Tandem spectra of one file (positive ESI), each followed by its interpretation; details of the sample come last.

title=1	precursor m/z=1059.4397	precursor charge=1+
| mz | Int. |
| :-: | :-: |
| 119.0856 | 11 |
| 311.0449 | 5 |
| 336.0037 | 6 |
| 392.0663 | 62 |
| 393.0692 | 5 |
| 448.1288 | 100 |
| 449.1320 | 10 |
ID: Unassigned. tR 5.8 min.

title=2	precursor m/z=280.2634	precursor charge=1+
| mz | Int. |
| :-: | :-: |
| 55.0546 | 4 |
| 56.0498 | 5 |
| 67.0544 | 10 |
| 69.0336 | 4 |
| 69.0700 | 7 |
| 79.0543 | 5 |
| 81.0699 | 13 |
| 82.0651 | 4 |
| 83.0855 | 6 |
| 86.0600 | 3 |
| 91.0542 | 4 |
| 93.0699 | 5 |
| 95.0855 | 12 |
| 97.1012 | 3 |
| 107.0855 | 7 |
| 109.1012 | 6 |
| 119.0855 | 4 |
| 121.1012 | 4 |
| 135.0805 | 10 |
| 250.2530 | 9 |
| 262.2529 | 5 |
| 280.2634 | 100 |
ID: Ion formula C18H34NO+; adduct and structure open. Confidence 0.99. tR 5.8 min.
Peak assignments: 55.0546 C4H7+; 56.0498 C3H6N+; 67.0544 C5H7+; 69.0336 C4H5O+; 69.0700 C5H9+; 79.0543 C6H7+; 81.0699 C6H9+; 82.0651 C5H8N+; 83.0855 C6H11+; 86.0600 C4H8NO+; 91.0542 C7H7+; 93.0699 C7H9+; 95.0855 C7H11+; 97.1012 C7H13+; 107.0855 C8H11+; 109.1012 C8H13+; 119.0855 C9H11+; 135.0805 C9H11O+; 250.2530 C17H32N+ loss of CH2O; 262.2529 C18H32N+ loss of H2O; 280.2634 precursor

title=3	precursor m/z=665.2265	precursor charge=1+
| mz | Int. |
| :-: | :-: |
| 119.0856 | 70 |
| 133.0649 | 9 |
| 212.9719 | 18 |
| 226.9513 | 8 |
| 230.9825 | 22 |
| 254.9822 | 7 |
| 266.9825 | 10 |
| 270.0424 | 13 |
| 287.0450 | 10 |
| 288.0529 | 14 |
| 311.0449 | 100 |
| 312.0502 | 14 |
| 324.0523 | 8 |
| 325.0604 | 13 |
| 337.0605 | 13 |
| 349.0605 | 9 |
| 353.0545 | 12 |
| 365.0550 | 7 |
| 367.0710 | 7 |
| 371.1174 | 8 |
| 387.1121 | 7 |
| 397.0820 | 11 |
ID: Unknown. tR 5.8 min.

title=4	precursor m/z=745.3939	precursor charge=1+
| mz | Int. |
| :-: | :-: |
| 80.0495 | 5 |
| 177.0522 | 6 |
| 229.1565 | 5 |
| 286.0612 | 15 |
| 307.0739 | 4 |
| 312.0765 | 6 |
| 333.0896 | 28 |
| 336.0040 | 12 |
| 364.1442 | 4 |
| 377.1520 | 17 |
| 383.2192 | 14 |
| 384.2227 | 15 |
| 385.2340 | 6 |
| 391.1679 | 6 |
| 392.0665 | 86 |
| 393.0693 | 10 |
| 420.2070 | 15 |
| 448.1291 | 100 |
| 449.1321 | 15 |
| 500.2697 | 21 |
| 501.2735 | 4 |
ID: Unknown. tR 5.8 min.

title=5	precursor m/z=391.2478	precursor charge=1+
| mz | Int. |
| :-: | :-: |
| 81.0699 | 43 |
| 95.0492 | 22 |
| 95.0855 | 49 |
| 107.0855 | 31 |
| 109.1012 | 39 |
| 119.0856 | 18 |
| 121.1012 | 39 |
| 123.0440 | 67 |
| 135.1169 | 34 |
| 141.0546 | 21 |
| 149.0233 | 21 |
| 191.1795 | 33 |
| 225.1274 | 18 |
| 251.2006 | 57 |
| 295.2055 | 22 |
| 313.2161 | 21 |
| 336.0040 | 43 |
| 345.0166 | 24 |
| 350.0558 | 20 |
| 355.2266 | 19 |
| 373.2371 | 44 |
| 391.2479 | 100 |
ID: Ion formula C23H35O5+; adduct and structure open. Confidence 1.00. tR 5.8 min.
Peak assignments: 81.0699 C6H9+; 95.0492 C6H7O+; 95.0855 C7H11+; 107.0855 C8H11+; 109.1012 C8H13+; 119.0856 C9H11+; 123.0440 C7H7O2+; 135.1169 C10H15+; 141.0546 C7H9O3+; 149.0233 C8H5O3+; 191.1795 C14H23+; 251.2006 C16H27O2+; 295.2055 C21H27O+ loss of C2H8O4; 313.2161 C21H29O2+ loss of C2H6O3; 355.2266 C23H31O3+ loss of 2 H2O; 373.2371 C23H33O4+ loss of H2O; 391.2479 precursor

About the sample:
Source: Alternaria
Instrument: Q Exactive
Time: 3 weeks
Method: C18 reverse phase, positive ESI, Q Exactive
Extract: ethyl acetate
Material: fungal culture extract
Title: Chemical and Genetic Fungal Diversity
Repository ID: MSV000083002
